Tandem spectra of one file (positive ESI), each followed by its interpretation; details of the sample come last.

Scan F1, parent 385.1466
high: 385.1472 [C16H26NaO9+ precursor]
mid: 213.0732 [C8H14NaO5+ loss of C8H12O4] 239.0889 [C10H16NaO5+ loss of C6H10O4]
low: 107.0857 [C8H11+] 111.0442 [C6H7O2+] 155.0700 [C8H11O3+] 169.0476 [C6H10NaO4+] 173.0807 [C8H13O4+] 173.0950 [C10H14NaO+] 195.0627 [C8H12NaO4+ loss of C8H14O5] 217.1074 [C10H17O5+ loss of C6H9NaO4] 239.1112 294.1018 307.0984 307.1342 350.1676 367.1541 369.1068
Result: Ion C16H26NaO9+, likely [M+Na]+ of C16H26O9; structure open. Class: Carboxylic acids and derivatives. Elutes at 340 s.
Chance of each structure for C16H26O9 [M+Na]+: O=C(O)CCCCC(=O)OCCOC(=O)CCCCC(=O)OCCO (in silico) 0.19; something else 0.81

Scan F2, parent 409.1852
high: 161.1324 [C12H17+] 205.1223 [C13H17O2+] 233.1163 345.1691 [C20H25O5+ loss of CH2O2 + H2O]
mid: 113.0599 [C6H9O2+] 123.0440 [C7H7O2+] 125.0599 [C7H9O2+] 133.1011 [C10H13+] 149.0962 [C10H13O+] 151.0752 [C9H11O2+] 159.1169 [C12H15+] 171.1169 [C13H15+] 187.1120 [C13H15O+] 215.1058 317.1740 [C19H25O4+ loss of C2H4O4] 327.1588 [C20H23O4+ loss of CH6O4] 373.1631 391.1753 [C21H27O7+ loss of H2O]
Result: Ion C21H29O8+, likely [M+H]+ of C21H28O8; structure open. Elutes at 326 s.

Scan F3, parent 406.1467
high: 258.0732 [C12H13NNaO4+ loss of C6H12O4] 406.1464 [C18H25NNaO8+ precursor]
mid: 136.0757 [C8H10NO+] 171.0627 [C6H12NaO4+] 190.0858 [C11H12NO2+] 236.0913 [C12H14NO4+ loss of C6H11NaO4]
low: 148.0755 [C9H10NO+] 158.0574 [C8H9NNaO+] 162.0910 [C10H12NO+] 164.0705 186.0523 192.0650 [C10H10NO3+] 208.0961 214.0477 218.0798 [C10H13NNaO3+ loss of C8H12O5] 388.1405 388.1812 389.1200
Result: Ion formula C18H25NNaO8+; adduct and structure open. This ion alone may not settle the call. Elutes at 271 s.

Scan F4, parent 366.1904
high: 285.1483 [C18H21O3+ loss of CH7NO3] 295.1325 [C19H19O3+ loss of H9NO3] 313.1423 331.1526 349.1642 [C19H25O6+ loss of NH3]
mid: 159.0803 [C11H11O+] 171.0808 [C12H11O+ loss of C7H17NO5] 201.0913 [C13H13O2+ loss of C6H15NO4] 223.1483 [C17H19+ loss of C2H9NO6] 225.1274 [C16H17O+ loss of C3H11NO5] 239.1436 [C17H19O+ loss of C2H9NO5] 241.1586 [C17H21O+ loss of C2H7NO5] 253.1231 [C17H17O2+ loss of C2H11NO4] 267.1373 [C18H19O2+ loss of CH9NO4] 269.1539 [C18H21O2+ loss of CH7NO4] 271.1324 [C17H19O3+ loss of C2H9NO3] 303.1588 [C18H23O4+ loss of CH5NO2] 349.1272
Result: Ion C19H28NO6+, likely [M+NH4]+ of C19H24O6; structure open. Elutes at 325 s.
Chance of each structure for C19H24O6 [M+NH4]+: C=C(C)C1CC=C2C(=O)OC(CC3(C)CC(=O)C(CC(=O)C1)O3)C2O 0.10; Abyssomicin I, CC1CCC(=O)C2=C3OC4(C)C(C)CC3(OC2=O)C(C=CC1O)C4O 0.08; something else 0.82

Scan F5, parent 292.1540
high: 246.1486 [C15H20NO2+ loss of CH2O2] 292.1542 [C16H22NO4+ precursor]
mid: 124.0394 [C6H6NO2+ loss of C10H16O2] 138.0549 [C7H8NO2+ loss of C9H14O2] 152.0707 [C8H10NO2+ loss of C8H12O2] 256.1326 [C16H18NO2+ loss of 2 H2O] 274.1432 [C16H20NO3+ loss of H2O]
low: 95.0860 [C7H11+ loss of C9H11NO4] 109.1014 112.0395 123.1170 [C9H15+ loss of C7H7NO4] 133.1010 150.0546 164.0702 187.1111 190.0859 204.1014 274.1138
Result: Ion C16H22NO4+, likely [M+H]+ of C16H21NO4; structure open. Elutes at 306 s.

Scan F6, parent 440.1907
high: 387.1434 [C21H23O7+ loss of 2 H2O + NH3] 405.1556 [C21H25O8+ loss of H2O + NH3]
mid: 221.0811 [C12H13O4+] 243.1012 [C15H15O3+ loss of C6H15NO6] 271.1326 [C17H19O3+ loss of C4H11NO6] 289.1431 [C17H21O4+ loss of C4H9NO5] 299.1264 313.1419 317.1384 [C18H21O5+ loss of C3H9NO4] 327.1226 [C19H19O5+ loss of C2H11NO4] 341.1378 [C20H21O5+ loss of CH9NO4] 345.1318 359.1476 369.1317 377.1190 377.1625 387.1864 423.1646 [C21H27O9+ loss of NH3]
Result: Ion C21H30NO9+, likely [M+NH4]+ of C21H26O9; structure open. Elutes at 289 s.

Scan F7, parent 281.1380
high: 159.0804 [C11H11O+ loss of C4H10O4] 199.1117 [C14H15O+ loss of CH6O4] 217.1217 [C14H17O2+ loss of CH2O2 + H2O] 227.1069 [C15H15O2+ loss of 3 H2O] 245.1171 [C15H17O3+ loss of 2 H2O] 263.1274 [C15H19O4+ loss of H2O] 281.1366 [C15H21O5+ precursor]
mid: 95.0496 105.0702 109.0648 147.0806 [C10H11O+ loss of C5H10O4] 161.0961 [C11H13O+ loss of C4H8O4] 171.1166 [C13H15+ loss of C2H6O5] 175.0752 [C11H11O2+ loss of C4H10O3] 175.1116 [C12H15O+ loss of C3H6O4] 189.1274 [C13H17O+ loss of C2H4O4] 201.1273 203.1072 [C13H15O2+ loss of C2H6O3]
Result: Level 3: C15H20O5 | [M+H]+ | Artemisitene or isomer | C=C1C(=O)OC2OC3(C)CCC4C(C)CCC1C24OO3 The spectrum does not separate it from CC1C(=O)OC2C1CCC1(C)C(=O)C(=O)C(O)C(C)C21. Elutes at 269 s.

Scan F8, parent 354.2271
high: 336.2164 [C19H30NO4+ loss of H2O] 354.2273 [C19H32NO5+ precursor]
mid: 114.0915 [C6H12NO+]
low: 96.0812 [C6H10N+] 124.1123 [C8H14N+] 125.0963 [C8H13O+] 126.1275 [C8H16N+] 127.1121 [C8H15O+] 147.0801 [C10H11O+] 149.0962 [C10H13O+] 165.0905 [C10H13O2+ loss of C9H19NO3] 175.0751 [C11H11O2+ loss of C8H21NO3] 193.0860 [C11H13O3+ loss of C8H19NO2] 291.1238 318.2058 [C19H28NO3+ loss of 2 H2O] 319.1173 319.1541 337.1286
Result: Ion C19H32NO5+, likely [M+H]+ of C19H31NO5; structure open. Elutes at 279 s.

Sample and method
Source given for the study: environmental samples
Acquired on: Q Exactive
Preparation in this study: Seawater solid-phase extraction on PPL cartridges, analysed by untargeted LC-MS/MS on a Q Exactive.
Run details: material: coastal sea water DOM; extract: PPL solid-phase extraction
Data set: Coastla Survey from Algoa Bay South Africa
